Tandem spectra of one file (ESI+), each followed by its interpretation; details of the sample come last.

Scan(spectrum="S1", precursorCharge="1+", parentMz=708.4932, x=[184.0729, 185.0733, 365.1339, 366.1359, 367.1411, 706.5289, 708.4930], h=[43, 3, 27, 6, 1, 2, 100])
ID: Level 3: PC O-32:6 | C40H70NO7P | [M+H]+. Elutes at 451 s.
Fragment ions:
708.4930: C40H71NO7P+ precursor
184.0729: C5H15NO4P+

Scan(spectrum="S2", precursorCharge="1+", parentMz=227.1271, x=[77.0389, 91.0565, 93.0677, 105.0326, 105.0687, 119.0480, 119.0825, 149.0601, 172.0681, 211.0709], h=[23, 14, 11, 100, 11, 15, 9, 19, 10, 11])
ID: Ion formula C12H19O4+; adduct and structure open. Estimated probability 0.95. Elutes at 274 s.
Fragment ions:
149.0601: C9H9O2+ loss of C3H10O2
119.0480: C8H7O+ loss of C4H12O3
105.0687: C8H9+ loss of C4H10O4
105.0326: C7H5O+ loss of C5H14O3
77.0389: C6H5+ loss of C6H14O4

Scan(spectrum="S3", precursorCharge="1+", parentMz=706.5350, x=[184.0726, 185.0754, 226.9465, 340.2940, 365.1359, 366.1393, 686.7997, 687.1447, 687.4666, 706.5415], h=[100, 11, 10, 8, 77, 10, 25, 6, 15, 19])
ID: Level 3: PC 30:0 | C38H76NO8P | [M+H]+. Elutes at 792 s.
Fragment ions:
706.5415: C38H77NO8P+ precursor
184.0726: C5H15NO4P+

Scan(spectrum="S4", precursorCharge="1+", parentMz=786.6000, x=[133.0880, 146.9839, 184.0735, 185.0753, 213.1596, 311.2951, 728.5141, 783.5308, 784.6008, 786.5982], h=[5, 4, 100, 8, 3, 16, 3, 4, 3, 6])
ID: Ion formula C44H85NO8P+; adduct and structure open. Estimated probability 0.91. Elutes at 562 s.
Fragment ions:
786.5982: C44H85NO8P+ precursor
311.2951: C20H39O2+
184.0735: C5H15NO4P+

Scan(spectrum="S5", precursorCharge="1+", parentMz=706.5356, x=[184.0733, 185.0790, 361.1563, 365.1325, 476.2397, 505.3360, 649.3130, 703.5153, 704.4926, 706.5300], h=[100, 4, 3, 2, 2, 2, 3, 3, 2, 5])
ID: [M+H]+ of PC 30:0, C38H76NO8P (rule-based lipid annotation). Elutes at 570 s.
Fragment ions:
706.5300: C38H77NO8P+ precursor
184.0733: C5H15NO4P+

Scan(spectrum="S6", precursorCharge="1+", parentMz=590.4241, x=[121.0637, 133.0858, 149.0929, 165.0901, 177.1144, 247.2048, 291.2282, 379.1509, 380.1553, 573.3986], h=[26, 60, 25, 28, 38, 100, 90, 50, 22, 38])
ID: Ion formula C31H60NO9+; adduct and structure open. Estimated probability 1.00. Elutes at 444 s.
Fragment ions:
573.3986: C31H57O9+ loss of NH3
247.2048: C17H27O+
165.0901: C10H13O2+
121.0637: C8H9O+

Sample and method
Source: Homo sapiens
Acquired on: maXis
Study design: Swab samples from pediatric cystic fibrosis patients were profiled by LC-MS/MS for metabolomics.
Method: maXis LC-MS/MS
Clinical group: pediatric cystic fibrosis
Data set: Pediatric CF samples
